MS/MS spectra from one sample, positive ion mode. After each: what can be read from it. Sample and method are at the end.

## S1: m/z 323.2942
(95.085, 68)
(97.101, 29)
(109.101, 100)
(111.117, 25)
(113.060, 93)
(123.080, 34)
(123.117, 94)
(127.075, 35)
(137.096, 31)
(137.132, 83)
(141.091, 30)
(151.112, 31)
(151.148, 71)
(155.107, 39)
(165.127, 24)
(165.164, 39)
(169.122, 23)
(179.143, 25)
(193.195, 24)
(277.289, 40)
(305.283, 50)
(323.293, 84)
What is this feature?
C21H39O2+; most likely C21H38O2 as [M+H]+. No structure assigned. Eluted at 1695 s.
Candidates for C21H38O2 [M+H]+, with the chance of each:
3-Hexadecyl-5-methylfuran-2(5H)-one, CCCCCCCCCCCCCCCCC1=CC(C)OC1=O: 16%
other: 84%
Peak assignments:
95.085 = C7H11+
97.101 = C7H13+
109.101 = C8H13+
111.117 = C8H15+
113.060 = C6H9O2+
123.080 = C8H11O+
123.117 = C9H15+
127.075 = C7H11O2+
137.096 = C9H13O+
137.132 = C10H17+
141.091 = C8H13O2+
151.112 = C10H15O+
151.148 = C11H19+
155.107 = C9H15O2+
165.127 = C11H17O+
165.164 = C12H21+
169.122 = C10H17O2+
179.143 = C12H19O+
193.195 = C14H25+
277.289 = C20H37+ (loss of CH2O2)
305.283 = C21H37O+ (loss of H2O)
323.293 = precursor

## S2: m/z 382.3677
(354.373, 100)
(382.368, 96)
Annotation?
C24H48NO2+; most likely C24H47NO2 as [M+H]+. No structure assigned. Eluted at 1927 s.
Peak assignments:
354.373 = C23H48NO+ (loss of CO)
382.368 = precursor

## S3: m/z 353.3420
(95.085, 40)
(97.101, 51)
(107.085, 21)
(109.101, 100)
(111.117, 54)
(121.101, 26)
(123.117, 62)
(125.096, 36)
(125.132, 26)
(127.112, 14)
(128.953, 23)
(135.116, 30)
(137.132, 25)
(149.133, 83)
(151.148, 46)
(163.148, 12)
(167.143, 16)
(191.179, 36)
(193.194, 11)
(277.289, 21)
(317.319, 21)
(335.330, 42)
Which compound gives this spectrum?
C23H45O2+; most likely C23H44O2 as [M+H]+. No structure assigned. Eluted at 2030 s.
Peak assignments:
95.085 = C7H11+
97.101 = C7H13+
107.085 = C8H11+
109.101 = C8H13+
111.117 = C8H15+
121.101 = C9H13+
123.117 = C9H15+
125.096 = C8H13O+
125.132 = C9H17+
127.112 = C8H15O+
135.116 = C10H15+
137.132 = C10H17+
149.133 = C11H17+
151.148 = C11H19+
163.148 = C12H19+
167.143 = C11H19O+
191.179 = C14H23+
193.194 = C14H25+
277.289 = C20H37+ (loss of C3H8O2)
317.319 = C23H41+ (loss of 2 H2O)
335.330 = C23H43O+ (loss of H2O)

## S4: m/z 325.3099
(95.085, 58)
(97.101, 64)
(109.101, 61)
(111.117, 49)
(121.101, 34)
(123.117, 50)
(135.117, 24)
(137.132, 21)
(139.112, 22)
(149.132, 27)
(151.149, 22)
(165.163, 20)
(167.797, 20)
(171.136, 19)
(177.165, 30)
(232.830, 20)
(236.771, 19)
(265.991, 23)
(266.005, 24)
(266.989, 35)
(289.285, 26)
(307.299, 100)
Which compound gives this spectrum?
Composition C21H41O2+; not identified further. Eluted at 1832 s.
Peak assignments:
95.085 = C7H11+
97.101 = C7H13+
109.101 = C8H13+
111.117 = C8H15+
121.101 = C9H13+
123.117 = C9H15+
135.117 = C10H15+
137.132 = C10H17+
139.112 = C9H15O+
149.132 = C11H17+
165.163 = C12H21+
307.299 = C21H39O+ (loss of H2O)

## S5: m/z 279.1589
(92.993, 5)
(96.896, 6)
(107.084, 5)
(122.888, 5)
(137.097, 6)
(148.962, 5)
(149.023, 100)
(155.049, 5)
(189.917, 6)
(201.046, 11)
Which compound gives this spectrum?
C16H23O4+; most likely C16H22O4 as [M+H]+. No structure assigned. Class: Benzene and substituted derivatives. Eluted at 1929 s.
Candidates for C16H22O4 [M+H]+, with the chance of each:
Dibutyl phthalate, CCCCOC(=O)c1ccccc1C(=O)OCCCC: 33%
Diisobutyl phthalate, CC(C)COC(=O)c1ccccc1C(=O)OCC(C)C: 6%
Octyl hydrogen phthalate, CCCCCCCCOC(=O)c1ccccc1C(=O)O: 5%
other: 56%
Peak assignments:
149.023 = C8H5O3+

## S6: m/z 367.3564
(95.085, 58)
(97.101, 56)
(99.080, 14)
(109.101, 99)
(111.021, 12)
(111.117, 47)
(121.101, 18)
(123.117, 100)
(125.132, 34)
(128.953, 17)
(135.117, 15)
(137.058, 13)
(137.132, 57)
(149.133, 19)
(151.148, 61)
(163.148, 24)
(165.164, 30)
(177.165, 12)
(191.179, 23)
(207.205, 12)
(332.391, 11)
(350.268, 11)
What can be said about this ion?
C24H47O2+; most likely C24H46O2 as [M+H]+. No structure assigned. Eluted at 1669 s.
Peak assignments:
95.085 = C7H11+
97.101 = C7H13+
99.080 = C6H11O+
109.101 = C8H13+
111.117 = C8H15+
121.101 = C9H13+
123.117 = C9H15+
125.132 = C9H17+
135.117 = C10H15+
137.132 = C10H17+
149.133 = C11H17+
151.148 = C11H19+
163.148 = C12H19+
165.164 = C12H21+
177.165 = C13H21+
191.179 = C14H23+

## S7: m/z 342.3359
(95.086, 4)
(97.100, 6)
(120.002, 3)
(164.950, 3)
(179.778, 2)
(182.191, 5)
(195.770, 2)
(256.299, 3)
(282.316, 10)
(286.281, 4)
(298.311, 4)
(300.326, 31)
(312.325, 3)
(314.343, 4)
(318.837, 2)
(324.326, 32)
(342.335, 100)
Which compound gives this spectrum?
Tentative composition C21H44NO2+. Eluted at 1783 s.
Peak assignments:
95.086 = C7H11+
97.100 = C7H13+
256.299 = C17H38N+ (loss of C4H6O2)
282.316 = C19H40N+ (loss of C2H4O2)
298.311 = C19H40NO+ (loss of C2H4O)
300.326 = C19H42NO+ (loss of C2H2O)
312.325 = C20H42NO+ (loss of CH2O)
324.326 = C21H42NO+ (loss of H2O)
342.335 = precursor

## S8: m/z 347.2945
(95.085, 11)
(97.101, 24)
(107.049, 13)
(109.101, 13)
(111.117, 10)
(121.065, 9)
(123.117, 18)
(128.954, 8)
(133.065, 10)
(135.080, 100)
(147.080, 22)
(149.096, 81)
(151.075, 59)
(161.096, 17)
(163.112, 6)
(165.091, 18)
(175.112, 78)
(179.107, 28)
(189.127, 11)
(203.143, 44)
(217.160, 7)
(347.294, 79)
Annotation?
Composition C23H39O2+; not identified further. Eluted at 2058 s.
Peak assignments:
95.085 = C7H11+
97.101 = C7H13+
107.049 = C7H7O+
109.101 = C8H13+
111.117 = C8H15+
121.065 = C8H9O+
123.117 = C9H15+
133.065 = C9H9O+
135.080 = C9H11O+
147.080 = C10H11O+
149.096 = C10H13O+
151.075 = C9H11O2+
161.096 = C11H13O+
163.112 = C11H15O+
165.091 = C10H13O2+
175.112 = C12H15O+
179.107 = C11H15O2+
189.127 = C13H17O+
203.143 = C14H19O+
347.294 = precursor

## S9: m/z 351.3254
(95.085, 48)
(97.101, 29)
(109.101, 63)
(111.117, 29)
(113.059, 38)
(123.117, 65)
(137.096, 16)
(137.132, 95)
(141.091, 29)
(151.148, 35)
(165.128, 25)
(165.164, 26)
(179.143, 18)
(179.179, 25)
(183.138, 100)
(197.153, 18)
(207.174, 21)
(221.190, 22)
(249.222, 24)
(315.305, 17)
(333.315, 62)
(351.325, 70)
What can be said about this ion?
Composition C23H43O2+; not identified further. Eluted at 2016 s.
Peak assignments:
95.085 = C7H11+
97.101 = C7H13+
109.101 = C8H13+
111.117 = C8H15+
113.059 = C6H9O2+
123.117 = C9H15+
137.096 = C9H13O+
137.132 = C10H17+
141.091 = C8H13O2+
151.148 = C11H19+
165.128 = C11H17O+
165.164 = C12H21+
179.143 = C12H19O+
179.179 = C13H23+
183.138 = C11H19O2+
197.153 = C12H21O2+
207.174 = C14H23O+
221.190 = C15H25O+
249.222 = C17H29O+
315.305 = C23H39+ (loss of 2 H2O)
333.315 = C23H41O+ (loss of H2O)
351.325 = precursor

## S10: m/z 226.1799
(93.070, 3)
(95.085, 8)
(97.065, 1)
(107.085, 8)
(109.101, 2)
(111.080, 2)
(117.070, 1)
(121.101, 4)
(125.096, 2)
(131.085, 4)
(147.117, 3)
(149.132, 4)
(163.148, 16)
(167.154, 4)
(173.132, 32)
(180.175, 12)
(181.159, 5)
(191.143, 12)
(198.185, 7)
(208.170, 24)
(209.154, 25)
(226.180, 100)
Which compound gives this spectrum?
Composition C13H24NO2+; not identified further. Eluted at 1660 s.
Peak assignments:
93.070 = C7H9+
95.085 = C7H11+
107.085 = C8H11+
109.101 = C8H13+
111.080 = C7H11O+
121.101 = C9H13+
125.096 = C8H13O+
131.085 = C10H11+ (loss of C3H13NO2)
147.117 = C11H15+ (loss of C2H9NO2)
149.132 = C11H17+ (loss of C2H7NO2)
163.148 = C12H19+ (loss of CH5NO2)
173.132 = C13H17+ (loss of 2 H2O + NH3)
180.175 = C12H22N+ (loss of CH2O2)
181.159 = C12H21O+ (loss of CH3NO)
191.143 = C13H19O+ (loss of H2O + NH3)
198.185 = C12H24NO+ (loss of CO)
208.170 = C13H22NO+ (loss of H2O)
209.154 = C13H21O2+ (loss of NH3)
226.180 = precursor

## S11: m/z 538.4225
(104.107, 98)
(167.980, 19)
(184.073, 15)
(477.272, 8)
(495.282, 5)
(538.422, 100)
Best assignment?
C28H61NO6P+; most likely C28H60NO6P as [M+H]+. No structure assigned. Eluted at 1946 s.
Peak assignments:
104.107 = C5H14NO+
184.073 = C5H15NO4P+
538.422 = precursor

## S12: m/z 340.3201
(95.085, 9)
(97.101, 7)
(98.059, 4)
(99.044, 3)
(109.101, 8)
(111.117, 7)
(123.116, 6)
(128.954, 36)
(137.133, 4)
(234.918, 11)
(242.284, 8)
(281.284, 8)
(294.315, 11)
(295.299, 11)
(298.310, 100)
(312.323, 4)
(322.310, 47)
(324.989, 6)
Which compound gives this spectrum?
Composition C21H42NO2+; not identified further. Eluted at 1678 s.
Peak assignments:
95.085 = C7H11+
97.101 = C7H13+
98.059 = C5H8NO+
109.101 = C8H13+
111.117 = C8H15+
123.116 = C9H15+
242.284 = C16H36N+ (loss of C5H6O2)
281.284 = C19H37O+ (loss of C2H5NO)
294.315 = C20H40N+ (loss of CH2O2)
295.299 = C20H39O+ (loss of CH3NO)
298.310 = C19H40NO+ (loss of C2H2O)
322.310 = C21H40NO+ (loss of H2O)

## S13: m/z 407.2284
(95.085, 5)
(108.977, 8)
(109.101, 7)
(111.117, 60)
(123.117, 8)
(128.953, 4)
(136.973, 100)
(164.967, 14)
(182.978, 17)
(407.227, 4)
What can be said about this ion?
C20H39O4S2+; most likely C20H38O4S2 as [M+H]+. No structure assigned. Eluted at 1786 s.
Candidates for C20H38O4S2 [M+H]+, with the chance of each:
CCCCC(CC)COC(=O)CSSCC(=O)OCC(CC)CCCC: 26%
CC(C)CCCCCOC(=O)CSSCC(=O)OCCCCCC(C)C: 12%
octyl 2-[(2-octoxy-2-oxoethyl)disulfanyl]acetate, CCCCCCCCOC(=O)CSSCC(=O)OCCCCCCCC: 6%
other: 56%
Peak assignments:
95.085 = C7H11+
108.977 = C2H5OS2+
109.101 = C8H13+
111.117 = C8H15+
123.117 = C9H15+
136.973 = C3H5O2S2+
164.967 = C4H5O3S2+
182.978 = C4H7O4S2+
407.227 = precursor

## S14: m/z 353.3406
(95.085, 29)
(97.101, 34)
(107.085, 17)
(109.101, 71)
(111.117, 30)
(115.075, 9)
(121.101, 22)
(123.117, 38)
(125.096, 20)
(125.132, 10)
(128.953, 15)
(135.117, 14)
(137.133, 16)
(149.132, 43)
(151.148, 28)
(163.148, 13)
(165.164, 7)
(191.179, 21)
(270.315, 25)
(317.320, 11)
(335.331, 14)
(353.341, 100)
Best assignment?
C23H45O2+; most likely C23H44O2 as [M+H]+. No structure assigned. Eluted at 1966 s.
Peak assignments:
95.085 = C7H11+
97.101 = C7H13+
107.085 = C8H11+
109.101 = C8H13+
111.117 = C8H15+
115.075 = C6H11O2+
121.101 = C9H13+
123.117 = C9H15+
125.096 = C8H13O+
125.132 = C9H17+
135.117 = C10H15+
137.133 = C10H17+
149.132 = C11H17+
151.148 = C11H19+
163.148 = C12H19+
165.164 = C12H21+
191.179 = C14H23+
317.320 = C23H41+ (loss of 2 H2O)
335.331 = C23H43O+ (loss of H2O)
353.341 = precursor

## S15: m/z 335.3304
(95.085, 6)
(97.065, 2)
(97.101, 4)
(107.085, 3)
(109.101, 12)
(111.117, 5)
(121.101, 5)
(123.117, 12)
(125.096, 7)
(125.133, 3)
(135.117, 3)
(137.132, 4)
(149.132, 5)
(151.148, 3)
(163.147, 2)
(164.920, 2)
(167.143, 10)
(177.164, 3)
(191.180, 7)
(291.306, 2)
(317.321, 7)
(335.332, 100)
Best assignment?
Composition C23H43O+; not identified further. Eluted at 2157 s.
Peak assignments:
95.085 = C7H11+
97.065 = C6H9O+
97.101 = C7H13+
107.085 = C8H11+
109.101 = C8H13+
111.117 = C8H15+
121.101 = C9H13+
123.117 = C9H15+
125.096 = C8H13O+
125.133 = C9H17+
135.117 = C10H15+
137.132 = C10H17+
149.132 = C11H17+
151.148 = C11H19+
167.143 = C11H19O+
177.164 = C13H21+
191.180 = C14H23+
317.321 = C23H41+ (loss of H2O)
335.332 = precursor

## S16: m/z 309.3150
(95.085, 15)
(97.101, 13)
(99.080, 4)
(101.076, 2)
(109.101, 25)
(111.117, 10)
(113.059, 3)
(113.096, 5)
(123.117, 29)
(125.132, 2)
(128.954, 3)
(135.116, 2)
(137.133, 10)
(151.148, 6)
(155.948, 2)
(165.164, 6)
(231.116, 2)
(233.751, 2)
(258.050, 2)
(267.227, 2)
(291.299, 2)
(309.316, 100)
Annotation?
Composition C21H41O+; not identified further. Eluted at 1708 s.
Peak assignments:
95.085 = C7H11+
97.101 = C7H13+
99.080 = C6H11O+
109.101 = C8H13+
111.117 = C8H15+
113.096 = C7H13O+
123.117 = C9H15+
125.132 = C9H17+
135.116 = C10H15+
137.133 = C10H17+
151.148 = C11H19+
165.164 = C12H21+
309.316 = precursor

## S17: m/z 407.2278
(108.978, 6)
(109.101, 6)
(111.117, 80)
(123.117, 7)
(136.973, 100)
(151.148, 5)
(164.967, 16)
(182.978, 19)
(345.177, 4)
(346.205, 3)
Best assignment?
C20H39O4S2+; most likely C20H38O4S2 as [M+H]+. No structure assigned. Eluted at 1844 s.
Candidates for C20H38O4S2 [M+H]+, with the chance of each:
CCCCC(CC)COC(=O)CSSCC(=O)OCC(CC)CCCC: 26%
CC(C)CCCCCOC(=O)CSSCC(=O)OCCCCCC(C)C: 12%
octyl 2-[(2-octoxy-2-oxoethyl)disulfanyl]acetate, CCCCCCCCOC(=O)CSSCC(=O)OCCCCCCCC: 6%
other: 56%
Peak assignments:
108.978 = C2H5OS2+
109.101 = C8H13+
111.117 = C8H15+
123.117 = C9H15+
136.973 = C3H5O2S2+
151.148 = C11H19+
164.967 = C4H5O3S2+
182.978 = C4H7O4S2+

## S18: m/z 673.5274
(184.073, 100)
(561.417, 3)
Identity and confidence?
Fragments are those of a sphingomyelin. Mass fits SM 32:2;O2, C37H73N2O6P, as [M+H]+. Eluted at 2266 s.
Peak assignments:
184.073 = C5H15NO4P+

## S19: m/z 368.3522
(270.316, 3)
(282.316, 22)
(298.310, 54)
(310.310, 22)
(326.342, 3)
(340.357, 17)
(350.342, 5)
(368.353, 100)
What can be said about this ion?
Composition C23H46NO2+; not identified further. Eluted at 2005 s.
Peak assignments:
270.316 = C18H40N+ (loss of C5H6O2)
282.316 = C19H40N+ (loss of C4H6O2)
298.310 = C19H40NO+ (loss of C4H6O)
310.310 = C20H40NO+ (loss of C3H6O)
326.342 = C21H44NO+ (loss of C2H2O)
340.357 = C22H46NO+ (loss of CO)
350.342 = C23H44NO+ (loss of H2O)
368.353 = precursor

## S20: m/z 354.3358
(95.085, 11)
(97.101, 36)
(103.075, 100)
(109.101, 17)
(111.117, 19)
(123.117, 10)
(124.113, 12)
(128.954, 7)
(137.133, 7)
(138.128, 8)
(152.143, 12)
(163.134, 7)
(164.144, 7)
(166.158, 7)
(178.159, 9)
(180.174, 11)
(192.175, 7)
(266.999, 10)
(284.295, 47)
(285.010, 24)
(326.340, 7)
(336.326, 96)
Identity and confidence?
C22H44NO2+; most likely C22H43NO2 as [M+H]+. No structure assigned. Eluted at 1735 s.
Peak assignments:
95.085 = C7H11+
97.101 = C7H13+
103.075 = C5H11O2+
109.101 = C8H13+
111.117 = C8H15+
123.117 = C9H15+
124.113 = C8H14N+
137.133 = C10H17+
138.128 = C9H16N+
152.143 = C10H18N+
164.144 = C11H18N+
166.158 = C11H20N+
178.159 = C12H20N+
180.174 = C12H22N+
192.175 = C13H22N+
284.295 = C18H38NO+ (loss of C4H6O)
326.340 = C21H44NO+ (loss of CO)
336.326 = C22H42NO+ (loss of H2O)

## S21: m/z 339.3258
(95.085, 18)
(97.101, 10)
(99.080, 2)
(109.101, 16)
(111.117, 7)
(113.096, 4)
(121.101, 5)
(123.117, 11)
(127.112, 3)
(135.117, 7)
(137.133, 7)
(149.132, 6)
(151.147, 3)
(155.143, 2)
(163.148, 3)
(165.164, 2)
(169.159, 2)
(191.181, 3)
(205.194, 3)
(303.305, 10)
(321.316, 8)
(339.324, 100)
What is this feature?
C22H43O2+; most likely C22H42O2 as [M+H]+. No structure assigned. Eluted at 1862 s.
Peak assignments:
95.085 = C7H11+
97.101 = C7H13+
99.080 = C6H11O+
109.101 = C8H13+
111.117 = C8H15+
113.096 = C7H13O+
121.101 = C9H13+
123.117 = C9H15+
127.112 = C8H15O+
135.117 = C10H15+
137.133 = C10H17+
149.132 = C11H17+
151.147 = C11H19+
155.143 = C10H19O+
163.148 = C12H19+
165.164 = C12H21+
169.159 = C11H21O+
303.305 = C22H39+ (loss of 2 H2O)
321.316 = C22H41O+ (loss of H2O)
339.324 = precursor

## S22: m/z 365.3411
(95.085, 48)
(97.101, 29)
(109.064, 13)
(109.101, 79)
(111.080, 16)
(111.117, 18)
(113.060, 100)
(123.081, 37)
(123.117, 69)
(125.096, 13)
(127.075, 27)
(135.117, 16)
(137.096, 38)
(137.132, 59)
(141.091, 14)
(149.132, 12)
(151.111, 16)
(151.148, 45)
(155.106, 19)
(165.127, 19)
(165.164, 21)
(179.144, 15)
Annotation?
Composition C24H45O2+; not identified further. Eluted at 2138 s.
Peak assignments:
95.085 = C7H11+
97.101 = C7H13+
109.064 = C7H9O+
109.101 = C8H13+
111.080 = C7H11O+
111.117 = C8H15+
113.060 = C6H9O2+
123.081 = C8H11O+
123.117 = C9H15+
125.096 = C8H13O+
127.075 = C7H11O2+
135.117 = C10H15+
137.096 = C9H13O+
137.132 = C10H17+
141.091 = C8H13O2+
149.132 = C11H17+
151.111 = C10H15O+
151.148 = C11H19+
155.106 = C9H15O2+
165.127 = C11H17O+
165.164 = C12H21+

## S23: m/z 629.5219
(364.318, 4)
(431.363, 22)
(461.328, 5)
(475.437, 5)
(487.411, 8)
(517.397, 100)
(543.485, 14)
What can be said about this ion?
Unknown. Eluted at 2072 s.

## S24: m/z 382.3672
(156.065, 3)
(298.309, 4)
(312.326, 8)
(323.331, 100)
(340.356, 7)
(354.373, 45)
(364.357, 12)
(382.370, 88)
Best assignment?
C24H48NO2+; most likely C24H47NO2 as [M+H]+. No structure assigned. Eluted at 2193 s.
Peak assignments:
312.326 = C20H42NO+ (loss of C4H6O)
323.331 = C22H43O+ (loss of C2H5NO)
340.356 = C22H46NO+ (loss of C2H2O)
354.373 = C23H48NO+ (loss of CO)
364.357 = C24H46NO+ (loss of H2O)
382.370 = precursor

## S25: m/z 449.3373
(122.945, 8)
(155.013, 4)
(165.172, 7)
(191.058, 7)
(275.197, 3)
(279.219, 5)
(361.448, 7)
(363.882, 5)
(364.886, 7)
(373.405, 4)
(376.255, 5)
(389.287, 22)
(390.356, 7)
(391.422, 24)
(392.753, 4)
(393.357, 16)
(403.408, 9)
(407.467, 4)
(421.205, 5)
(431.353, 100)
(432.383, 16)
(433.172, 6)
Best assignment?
Unassigned. Eluted at 1889 s.

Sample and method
Organism: Homo sapiens
Instrument: LTQ Orbitrap Velos
Sample metadata: treatment: MERS-CoV delta16 mutant infection; method: lipidomics, positive mode; time: 0 hours; material: Calu-3 2B4 cells
Project: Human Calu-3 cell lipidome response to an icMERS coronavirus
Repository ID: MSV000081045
